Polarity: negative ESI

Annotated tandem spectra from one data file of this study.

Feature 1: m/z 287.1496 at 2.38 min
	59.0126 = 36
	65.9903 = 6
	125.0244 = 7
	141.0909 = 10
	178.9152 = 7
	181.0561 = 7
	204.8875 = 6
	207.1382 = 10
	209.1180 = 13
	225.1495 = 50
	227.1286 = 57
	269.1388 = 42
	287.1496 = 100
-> The ion is C14H23O6-. Estimated probability 1.00.
Peak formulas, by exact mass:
m/z 125.0244 C6H5O3- (C8H18O3 lost)
m/z 207.1382 C13H19O2- (CH4O4 lost)
m/z 209.1180 C12H17O3- (C2H6O3 lost)
m/z 225.1495 C13H21O3- (CH2O3 lost)
m/z 227.1286 C12H19O4- (C2H4O2 lost)
m/z 269.1388 C14H21O5- (H2O lost)
m/z 287.1496 precursor

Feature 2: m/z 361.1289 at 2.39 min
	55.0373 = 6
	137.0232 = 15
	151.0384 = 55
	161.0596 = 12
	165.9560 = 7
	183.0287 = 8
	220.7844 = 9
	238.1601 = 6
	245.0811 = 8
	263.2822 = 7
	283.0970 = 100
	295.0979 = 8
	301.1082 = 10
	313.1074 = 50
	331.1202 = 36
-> The ion is C19H21O7-. Estimated probability 1.00.
Peak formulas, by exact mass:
m/z 245.0811 C14H13O4- (C5H8O3 lost)
m/z 283.0970 C17H15O4- (C2H6O3 lost)
m/z 295.0979 C18H15O4- (CH6O3 lost)
m/z 301.1082 C17H17O5- (C2H4O2 lost)
m/z 313.1074 C18H17O5- (CH4O2 lost)

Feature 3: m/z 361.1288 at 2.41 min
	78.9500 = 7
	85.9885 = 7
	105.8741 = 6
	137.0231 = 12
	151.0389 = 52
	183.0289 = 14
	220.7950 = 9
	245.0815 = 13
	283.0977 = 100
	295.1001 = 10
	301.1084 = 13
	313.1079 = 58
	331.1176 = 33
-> The ion is C19H21O7-. Likely class: Furanoid lignans. Estimated probability 1.00.
Peak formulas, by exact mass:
m/z 245.0815 C14H13O4- (C5H8O3 lost)
m/z 283.0977 C17H15O4- (C2H6O3 lost)
m/z 301.1084 C17H17O5- (C2H4O2 lost)
m/z 313.1079 C18H17O5- (CH4O2 lost)

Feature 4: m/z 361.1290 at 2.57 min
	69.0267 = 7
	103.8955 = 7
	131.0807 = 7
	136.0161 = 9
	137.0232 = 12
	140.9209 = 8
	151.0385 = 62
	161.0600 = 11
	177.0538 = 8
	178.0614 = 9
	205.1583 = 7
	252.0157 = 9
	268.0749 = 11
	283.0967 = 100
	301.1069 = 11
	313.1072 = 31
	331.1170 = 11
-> The ion is C19H21O7-. Likely class: Furanoid lignans. Estimated probability 1.00.
Peak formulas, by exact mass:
m/z 161.0600 C10H9O2-
m/z 268.0749 C16H12O4-•
m/z 283.0967 C17H15O4- (C2H6O3 lost)
m/z 313.1072 C18H17O5- (CH4O2 lost)

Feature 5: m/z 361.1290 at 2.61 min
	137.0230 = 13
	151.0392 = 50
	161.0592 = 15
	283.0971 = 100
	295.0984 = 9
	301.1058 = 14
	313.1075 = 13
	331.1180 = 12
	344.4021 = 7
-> The ion is C19H21O7-. Likely class: Furanoid lignans. Estimated probability 1.00.
Peak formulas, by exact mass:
m/z 151.0392 C8H7O3-
m/z 283.0971 C17H15O4- (C2H6O3 lost)
m/z 295.0984 C18H15O4- (CH6O3 lost)
m/z 313.1075 C18H17O5- (CH4O2 lost)
m/z 331.1180 C18H19O6- (CH2O lost)

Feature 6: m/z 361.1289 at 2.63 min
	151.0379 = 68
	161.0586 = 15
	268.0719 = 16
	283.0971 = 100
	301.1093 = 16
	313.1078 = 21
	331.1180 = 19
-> The ion is C19H21O7-. Likely class: Furanoid lignans. Estimated probability 1.00.
Peak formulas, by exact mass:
m/z 283.0971 C17H15O4- (C2H6O3 lost)
m/z 313.1078 C18H17O5- (CH4O2 lost)
m/z 331.1180 C18H19O6- (CH2O lost)

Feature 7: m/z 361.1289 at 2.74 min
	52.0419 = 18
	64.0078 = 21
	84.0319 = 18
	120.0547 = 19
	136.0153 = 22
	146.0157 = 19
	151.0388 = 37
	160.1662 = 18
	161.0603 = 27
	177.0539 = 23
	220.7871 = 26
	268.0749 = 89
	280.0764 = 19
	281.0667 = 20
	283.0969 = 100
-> The ion is C19H21O7-. Estimated probability 0.98.
Peak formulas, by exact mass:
m/z 161.0603 C10H9O2-
m/z 268.0749 C16H12O4-•
m/z 281.0667 C13H13O7- (C6H8 lost)
m/z 283.0969 C17H15O4- (C2H6O3 lost)

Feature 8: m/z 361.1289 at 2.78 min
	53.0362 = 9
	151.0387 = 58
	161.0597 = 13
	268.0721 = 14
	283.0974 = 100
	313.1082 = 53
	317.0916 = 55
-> C19H21O7-; most likely C19H22O7 as [M-H]-. No structure assigned. Estimated probability 0.90.
Peak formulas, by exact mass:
m/z 283.0974 C17H15O4- (C2H6O3 lost)
m/z 313.1082 C18H17O5- (CH4O2 lost)

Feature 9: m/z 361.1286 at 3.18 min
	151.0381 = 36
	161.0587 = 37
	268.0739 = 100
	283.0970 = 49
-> The ion is C19H21O7-. Estimated probability 0.98.
Peak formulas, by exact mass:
m/z 268.0739 C16H12O4-•
m/z 283.0970 C17H15O4- (C2H6O3 lost)

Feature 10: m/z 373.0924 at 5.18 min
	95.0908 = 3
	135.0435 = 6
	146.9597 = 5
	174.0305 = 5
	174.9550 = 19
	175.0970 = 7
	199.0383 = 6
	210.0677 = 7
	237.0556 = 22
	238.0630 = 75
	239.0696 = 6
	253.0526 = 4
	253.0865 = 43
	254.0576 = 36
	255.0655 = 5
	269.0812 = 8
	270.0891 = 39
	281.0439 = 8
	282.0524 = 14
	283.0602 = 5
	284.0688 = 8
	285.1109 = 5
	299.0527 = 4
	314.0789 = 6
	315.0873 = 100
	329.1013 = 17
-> C19H17O8-; most likely C19H18O8 as [M-H]-. No structure assigned. Estimated probability 1.00.
Possible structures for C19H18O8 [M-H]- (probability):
COCc1c(O)cc(C)c2c1Oc1c(cc(C(=O)O)c(C)c1OC)OC2=O: 0.10
COCc1c(O)cc(C)c2c1Oc1c(C(=O)O)cc(OC)c(C)c1OC2=O (in silico): 0.03
not listed: 0.87
Peak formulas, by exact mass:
m/z 237.0556 C15H9O3- (C4H8O5 lost)
m/z 238.0630 C15H10O3-•
m/z 253.0865 C16H13O3- (C3H4O5 lost)
m/z 254.0576 C15H10O4-•
m/z 255.0655 C15H11O4- (C4H6O4 lost)
m/z 269.0812 C16H13O4- (C3H4O4 lost)
m/z 270.0891 C16H14O4-•
m/z 315.0873 C17H15O6- (C2H2O2 lost)

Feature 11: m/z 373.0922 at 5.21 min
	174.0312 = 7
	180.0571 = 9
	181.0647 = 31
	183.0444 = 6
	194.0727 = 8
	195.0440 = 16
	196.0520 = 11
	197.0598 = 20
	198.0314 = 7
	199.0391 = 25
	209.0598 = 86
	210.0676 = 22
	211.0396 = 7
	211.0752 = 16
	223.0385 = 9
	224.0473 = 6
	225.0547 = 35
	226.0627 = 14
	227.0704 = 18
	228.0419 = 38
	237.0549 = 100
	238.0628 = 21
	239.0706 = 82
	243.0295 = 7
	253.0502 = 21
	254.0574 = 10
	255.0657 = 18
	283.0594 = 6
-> C19H17O8-; most likely C19H18O8 as [M-H]-. No structure assigned. Likely class: Depsides and depsidones. Estimated probability 0.97.
Possible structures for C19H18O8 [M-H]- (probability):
COCc1c(O)cc(C)c2c1Oc1c(cc(C(=O)O)c(C)c1OC)OC2=O: 0.34
COCc1c(O)cc(C)c2c1Oc1c(C(=O)O)cc(OC)c(C)c1OC2=O (in silico): 0.03
not listed: 0.63
Peak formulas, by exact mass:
m/z 183.0444 C12H7O2- (C7H10O6 lost)
m/z 196.0520 C13H8O2-•
m/z 197.0598 C13H9O2- (C6H8O6 lost)
m/z 199.0391 C12H7O3- (C7H10O5 lost)
m/z 211.0396 C13H7O3- (C6H10O5 lost)
m/z 225.0547 C14H9O3- (C5H8O5 lost)
m/z 226.0627 C14H10O3-•
m/z 227.0704 C14H11O3- (C5H6O5 lost)
m/z 228.0419 C13H8O4-•
m/z 237.0549 C15H9O3- (C4H8O5 lost)
m/z 238.0628 C15H10O3-•
m/z 239.0706 C15H11O3- (C4H6O5 lost)
m/z 243.0295 C13H7O5- (C6H10O3 lost)
m/z 253.0502 C15H9O4- (C4H8O4 lost)
m/z 255.0657 C15H11O4- (C4H6O4 lost)

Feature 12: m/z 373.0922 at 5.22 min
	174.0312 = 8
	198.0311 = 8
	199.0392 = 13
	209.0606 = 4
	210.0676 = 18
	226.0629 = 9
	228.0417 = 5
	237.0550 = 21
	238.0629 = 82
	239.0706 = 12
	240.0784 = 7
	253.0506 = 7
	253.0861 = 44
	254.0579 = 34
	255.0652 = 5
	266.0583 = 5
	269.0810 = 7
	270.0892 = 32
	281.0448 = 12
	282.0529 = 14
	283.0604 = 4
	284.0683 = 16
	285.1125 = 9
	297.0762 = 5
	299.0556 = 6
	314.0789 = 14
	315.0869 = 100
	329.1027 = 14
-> C19H17O8-; most likely C19H18O8 as [M-H]-. No structure assigned. Estimated probability 1.00.
Possible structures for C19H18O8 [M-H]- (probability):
COCc1c(O)cc(C)c2c1Oc1c(cc(C(=O)O)c(C)c1OC)OC2=O: 0.10
COCc1c(O)cc(C)c2c1Oc1c(C(=O)O)cc(OC)c(C)c1OC2=O (in silico): 0.03
not listed: 0.87
Peak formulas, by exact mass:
m/z 199.0392 C12H7O3- (C7H10O5 lost)
m/z 237.0550 C15H9O3- (C4H8O5 lost)
m/z 238.0629 C15H10O3-•
m/z 239.0706 C15H11O3- (C4H6O5 lost)
m/z 253.0506 C15H9O4- (C4H8O4 lost)
m/z 253.0861 C16H13O3- (C3H4O5 lost)
m/z 254.0579 C15H10O4-•
m/z 269.0810 C16H13O4- (C3H4O4 lost)
m/z 270.0892 C16H14O4-•
m/z 281.0448 C16H9O5- (C3H8O3 lost)
m/z 282.0529 C16H10O5-•
m/z 283.0604 C16H11O5- (C3H6O3 lost)
m/z 284.0683 C16H12O5-•
m/z 285.1125 C17H17O4- (C2O4 lost)
m/z 297.0762 C17H13O5- (C2H4O3 lost)
m/z 299.0556 C16H11O6- (C3H6O2 lost)
m/z 314.0789 C17H14O6-•
m/z 315.0869 C17H15O6- (C2H2O2 lost)
m/z 329.1027 C18H17O6- (CO2 lost)

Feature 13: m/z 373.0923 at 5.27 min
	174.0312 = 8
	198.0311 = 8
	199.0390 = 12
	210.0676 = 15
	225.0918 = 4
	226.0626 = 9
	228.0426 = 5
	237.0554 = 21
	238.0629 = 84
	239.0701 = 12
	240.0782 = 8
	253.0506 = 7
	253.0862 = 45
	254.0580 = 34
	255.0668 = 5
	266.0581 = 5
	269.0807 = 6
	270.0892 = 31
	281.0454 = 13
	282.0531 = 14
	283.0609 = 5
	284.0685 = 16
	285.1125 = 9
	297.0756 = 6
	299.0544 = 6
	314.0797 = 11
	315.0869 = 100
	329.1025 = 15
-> C19H17O8-; most likely C19H18O8 as [M-H]-. No structure assigned. Estimated probability 1.00.
Possible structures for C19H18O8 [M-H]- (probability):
COCc1c(O)cc(C)c2c1Oc1c(cc(C(=O)O)c(C)c1OC)OC2=O: 0.10
COCc1c(O)cc(C)c2c1Oc1c(C(=O)O)cc(OC)c(C)c1OC2=O (in silico): 0.03
not listed: 0.87
Peak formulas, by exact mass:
m/z 237.0554 C15H9O3- (C4H8O5 lost)
m/z 238.0629 C15H10O3-•
m/z 253.0506 C15H9O4- (C4H8O4 lost)
m/z 253.0862 C16H13O3- (C3H4O5 lost)
m/z 254.0580 C15H10O4-•
m/z 255.0668 C15H11O4- (C4H6O4 lost)
m/z 270.0892 C16H14O4-•
m/z 281.0454 C16H9O5- (C3H8O3 lost)
m/z 282.0531 C16H10O5-•
m/z 283.0609 C16H11O5- (C3H6O3 lost)
m/z 284.0685 C16H12O5-•
m/z 285.1125 C17H17O4- (C2O4 lost)
m/z 314.0797 C17H14O6-•
m/z 315.0869 C17H15O6- (C2H2O2 lost)
m/z 329.1025 C18H17O6- (CO2 lost)

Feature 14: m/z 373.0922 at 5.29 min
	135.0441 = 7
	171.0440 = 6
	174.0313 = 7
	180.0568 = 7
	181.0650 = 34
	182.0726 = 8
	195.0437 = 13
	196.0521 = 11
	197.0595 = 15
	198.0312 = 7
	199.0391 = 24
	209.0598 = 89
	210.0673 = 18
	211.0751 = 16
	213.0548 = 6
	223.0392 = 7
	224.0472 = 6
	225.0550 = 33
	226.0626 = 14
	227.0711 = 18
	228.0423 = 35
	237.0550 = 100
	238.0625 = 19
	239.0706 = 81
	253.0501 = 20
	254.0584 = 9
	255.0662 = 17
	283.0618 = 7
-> C19H17O8-; most likely C19H18O8 as [M-H]-. No structure assigned. Likely class: Depsides and depsidones. Estimated probability 0.97.
Possible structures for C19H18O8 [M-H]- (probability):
COCc1c(O)cc(C)c2c1Oc1c(cc(C(=O)O)c(C)c1OC)OC2=O: 0.34
COCc1c(O)cc(C)c2c1Oc1c(C(=O)O)cc(OC)c(C)c1OC2=O (in silico): 0.03
not listed: 0.63
Peak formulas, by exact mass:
m/z 181.0650 C13H9O- (C6H8O7 lost)
m/z 196.0521 C13H8O2-•
m/z 199.0391 C12H7O3- (C7H10O5 lost)
m/z 209.0598 C14H9O2- (C5H8O6 lost)
m/z 213.0548 C13H9O3- (C6H8O5 lost)
m/z 225.0550 C14H9O3- (C5H8O5 lost)
m/z 226.0626 C14H10O3-•
m/z 227.0711 C14H11O3- (C5H6O5 lost)
m/z 228.0423 C13H8O4-•
m/z 237.0550 C15H9O3- (C4H8O5 lost)
m/z 239.0706 C15H11O3- (C4H6O5 lost)
m/z 253.0501 C15H9O4- (C4H8O4 lost)
m/z 255.0662 C15H11O4- (C4H6O4 lost)
m/z 283.0618 C16H11O5- (C3H6O3 lost)

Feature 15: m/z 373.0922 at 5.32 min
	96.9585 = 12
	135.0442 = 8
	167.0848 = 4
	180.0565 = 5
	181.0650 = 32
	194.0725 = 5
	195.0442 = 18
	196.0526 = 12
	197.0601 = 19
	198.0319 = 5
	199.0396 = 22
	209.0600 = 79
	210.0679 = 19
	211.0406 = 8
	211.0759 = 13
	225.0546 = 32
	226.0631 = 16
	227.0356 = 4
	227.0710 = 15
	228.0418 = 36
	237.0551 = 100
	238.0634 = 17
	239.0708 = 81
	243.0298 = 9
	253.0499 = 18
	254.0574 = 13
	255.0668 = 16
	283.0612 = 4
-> C19H17O8-; most likely C19H18O8 as [M-H]-. No structure assigned. Likely class: Depsides and depsidones. Estimated probability 0.98.
Possible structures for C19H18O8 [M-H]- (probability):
COCc1c(O)cc(C)c2c1Oc1c(cc(C(=O)O)c(C)c1OC)OC2=O: 0.34
COCc1c(O)cc(C)c2c1Oc1c(C(=O)O)cc(OC)c(C)c1OC2=O (in silico): 0.03
not listed: 0.63
Peak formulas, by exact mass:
m/z 135.0442 C8H7O2-
m/z 181.0650 C13H9O- (C6H8O7 lost)
m/z 195.0442 C13H7O2- (C6H10O6 lost)
m/z 196.0526 C13H8O2-•
m/z 197.0601 C13H9O2- (C6H8O6 lost)
m/z 199.0396 C12H7O3- (C7H10O5 lost)
m/z 209.0600 C14H9O2- (C5H8O6 lost)
m/z 210.0679 C14H10O2-•
m/z 211.0406 C13H7O3- (C6H10O5 lost)
m/z 211.0759 C14H11O2- (C5H6O6 lost)
m/z 226.0631 C14H10O3-•
m/z 227.0356 C13H7O4- (C6H10O4 lost)
m/z 227.0710 C14H11O3- (C5H6O5 lost)
m/z 228.0418 C13H8O4-•
m/z 237.0551 C15H9O3- (C4H8O5 lost)
m/z 238.0634 C15H10O3-•
m/z 239.0708 C15H11O3- (C4H6O5 lost)
m/z 243.0298 C13H7O5- (C6H10O3 lost)
m/z 253.0499 C15H9O4- (C4H8O4 lost)
m/z 255.0668 C15H11O4- (C4H6O4 lost)
m/z 283.0612 C16H11O5- (C3H6O3 lost)

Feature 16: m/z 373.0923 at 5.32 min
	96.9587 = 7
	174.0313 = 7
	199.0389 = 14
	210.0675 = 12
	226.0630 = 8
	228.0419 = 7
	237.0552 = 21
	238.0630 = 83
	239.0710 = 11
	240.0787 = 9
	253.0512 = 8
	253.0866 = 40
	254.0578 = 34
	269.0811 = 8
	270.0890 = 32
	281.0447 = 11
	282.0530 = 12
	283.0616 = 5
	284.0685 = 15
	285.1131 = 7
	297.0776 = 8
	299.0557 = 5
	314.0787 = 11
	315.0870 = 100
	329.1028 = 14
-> C19H17O8-; most likely C19H18O8 as [M-H]-. No structure assigned. Estimated probability 1.00.
Possible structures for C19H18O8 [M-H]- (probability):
COCc1c(O)cc(C)c2c1Oc1c(cc(C(=O)O)c(C)c1OC)OC2=O: 0.10
COCc1c(O)cc(C)c2c1Oc1c(C(=O)O)cc(OC)c(C)c1OC2=O (in silico): 0.03
not listed: 0.87
Peak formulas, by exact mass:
m/z 237.0552 C15H9O3- (C4H8O5 lost)
m/z 238.0630 C15H10O3-•
m/z 239.0710 C15H11O3- (C4H6O5 lost)
m/z 253.0512 C15H9O4- (C4H8O4 lost)
m/z 253.0866 C16H13O3- (C3H4O5 lost)
m/z 254.0578 C15H10O4-•
m/z 269.0811 C16H13O4- (C3H4O4 lost)
m/z 270.0890 C16H14O4-•
m/z 281.0447 C16H9O5- (C3H8O3 lost)
m/z 282.0530 C16H10O5-•
m/z 283.0616 C16H11O5- (C3H6O3 lost)
m/z 284.0685 C16H12O5-•
m/z 285.1131 C17H17O4- (C2O4 lost)
m/z 297.0776 C17H13O5- (C2H4O3 lost)
m/z 299.0557 C16H11O6- (C3H6O2 lost)
m/z 314.0787 C17H14O6-•
m/z 315.0870 C17H15O6- (C2H2O2 lost)
m/z 329.1028 C18H17O6- (CO2 lost)

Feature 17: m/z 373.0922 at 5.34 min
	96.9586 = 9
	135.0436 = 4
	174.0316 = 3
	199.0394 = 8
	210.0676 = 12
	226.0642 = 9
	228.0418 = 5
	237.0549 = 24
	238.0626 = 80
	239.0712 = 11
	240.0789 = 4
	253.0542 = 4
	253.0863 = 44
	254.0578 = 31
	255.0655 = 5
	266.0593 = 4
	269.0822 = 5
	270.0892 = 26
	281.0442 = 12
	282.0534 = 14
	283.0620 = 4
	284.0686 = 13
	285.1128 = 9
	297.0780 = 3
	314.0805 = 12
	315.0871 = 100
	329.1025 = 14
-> C19H17O8-; most likely C19H18O8 as [M-H]-. No structure assigned. Estimated probability 1.00.
Possible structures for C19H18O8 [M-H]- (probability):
COCc1c(O)cc(C)c2c1Oc1c(cc(C(=O)O)c(C)c1OC)OC2=O: 0.10
COCc1c(O)cc(C)c2c1Oc1c(C(=O)O)cc(OC)c(C)c1OC2=O (in silico): 0.03
not listed: 0.87
Peak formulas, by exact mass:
m/z 199.0394 C12H7O3- (C7H10O5 lost)
m/z 237.0549 C15H9O3- (C4H8O5 lost)
m/z 238.0626 C15H10O3-•
m/z 239.0712 C15H11O3- (C4H6O5 lost)
m/z 253.0863 C16H13O3- (C3H4O5 lost)
m/z 254.0578 C15H10O4-•
m/z 255.0655 C15H11O4- (C4H6O4 lost)
m/z 269.0822 C16H13O4- (C3H4O4 lost)
m/z 270.0892 C16H14O4-•
m/z 282.0534 C16H10O5-•
m/z 283.0620 C16H11O5- (C3H6O3 lost)
m/z 284.0686 C16H12O5-•
m/z 285.1128 C17H17O4- (C2O4 lost)
m/z 314.0805 C17H14O6-•
m/z 315.0871 C17H15O6- (C2H2O2 lost)
m/z 329.1025 C18H17O6- (CO2 lost)

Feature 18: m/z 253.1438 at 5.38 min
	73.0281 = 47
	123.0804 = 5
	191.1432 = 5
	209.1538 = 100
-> C14H21O4-; most likely C14H22O4 as [M-H]-. No structure assigned. Estimated probability 0.99.
Possible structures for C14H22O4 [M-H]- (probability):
6-methyl-2-(4-methylpent-3-enyl)hept-2-enedioic acid, CC(C)=CCCC(=CCCC(C)C(=O)O)C(=O)O: 0.09
CC(=CCCC(C)C(=O)O)CCC=C(C)C(=O)O (in silico): 0.09
2,4,7,9-tetramethyldeca-2,8-dienedioic acid, CC(=CC(C)CCC(C)C=C(C)C(=O)O)C(=O)O: 0.04
not listed: 0.78
Peak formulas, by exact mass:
m/z 191.1432 C13H19O- (CH2O3 lost)
m/z 209.1538 C13H21O2- (CO2 lost)

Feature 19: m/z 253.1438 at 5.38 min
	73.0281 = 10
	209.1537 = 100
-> C14H21O4-; most likely C14H22O4 as [M-H]-. No structure assigned. Estimated probability 0.99.
Possible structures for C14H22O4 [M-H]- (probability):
6-methyl-2-(4-methylpent-3-enyl)hept-2-enedioic acid, CC(C)=CCCC(=CCCC(C)C(=O)O)C(=O)O: 0.09
CC(=CCCC(C)C(=O)O)CCC=C(C)C(=O)O (in silico): 0.09
2,4,7,9-tetramethyldeca-2,8-dienedioic acid, CC(=CC(C)CCC(C)C=C(C)C(=O)O)C(=O)O: 0.04
not listed: 0.78
Peak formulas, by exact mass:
m/z 209.1537 C13H21O2- (CO2 lost)

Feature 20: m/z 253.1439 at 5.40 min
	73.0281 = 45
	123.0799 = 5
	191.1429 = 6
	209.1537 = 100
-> C14H21O4-; most likely C14H22O4 as [M-H]-. No structure assigned. Estimated probability 0.99.
Possible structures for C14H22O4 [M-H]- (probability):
6-methyl-2-(4-methylpent-3-enyl)hept-2-enedioic acid, CC(C)=CCCC(=CCCC(C)C(=O)O)C(=O)O: 0.09
CC(=CCCC(C)C(=O)O)CCC=C(C)C(=O)O (in silico): 0.09
2,4,7,9-tetramethyldeca-2,8-dienedioic acid, CC(=CC(C)CCC(C)C=C(C)C(=O)O)C(=O)O: 0.04
not listed: 0.78
Peak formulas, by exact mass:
m/z 209.1537 C13H21O2- (CO2 lost)

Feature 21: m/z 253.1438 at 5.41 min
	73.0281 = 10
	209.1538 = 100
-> C14H21O4-; most likely C14H22O4 as [M-H]-. No structure assigned. Estimated probability 0.99.
Possible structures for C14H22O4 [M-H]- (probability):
6-methyl-2-(4-methylpent-3-enyl)hept-2-enedioic acid, CC(C)=CCCC(=CCCC(C)C(=O)O)C(=O)O: 0.09
CC(=CCCC(C)C(=O)O)CCC=C(C)C(=O)O (in silico): 0.09
2,4,7,9-tetramethyldeca-2,8-dienedioic acid, CC(=CC(C)CCC(C)C=C(C)C(=O)O)C(=O)O: 0.04
not listed: 0.78
Peak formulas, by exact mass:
m/z 209.1538 C13H21O2- (CO2 lost)

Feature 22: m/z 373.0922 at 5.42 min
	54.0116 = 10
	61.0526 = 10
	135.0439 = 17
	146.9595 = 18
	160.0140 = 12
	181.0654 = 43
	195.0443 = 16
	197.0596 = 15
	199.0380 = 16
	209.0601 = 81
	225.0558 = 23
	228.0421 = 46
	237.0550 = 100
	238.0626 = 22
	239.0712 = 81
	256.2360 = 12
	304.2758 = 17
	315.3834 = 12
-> C19H17O8-; most likely C19H18O8 as [M-H]-. No structure assigned. Estimated probability 0.97.
Possible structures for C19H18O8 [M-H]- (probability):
COCc1c(O)cc(C)c2c1Oc1c(cc(C(=O)O)c(C)c1OC)OC2=O: 0.34
COCc1c(O)cc(C)c2c1Oc1c(C(=O)O)cc(OC)c(C)c1OC2=O (in silico): 0.03
not listed: 0.63
Peak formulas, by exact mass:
m/z 181.0654 C13H9O- (C6H8O7 lost)
m/z 195.0443 C13H7O2- (C6H10O6 lost)
m/z 209.0601 C14H9O2- (C5H8O6 lost)
m/z 225.0558 C14H9O3- (C5H8O5 lost)
m/z 228.0421 C13H8O4-•
m/z 237.0550 C15H9O3- (C4H8O5 lost)
m/z 238.0626 C15H10O3-•
m/z 239.0712 C15H11O3- (C4H6O5 lost)
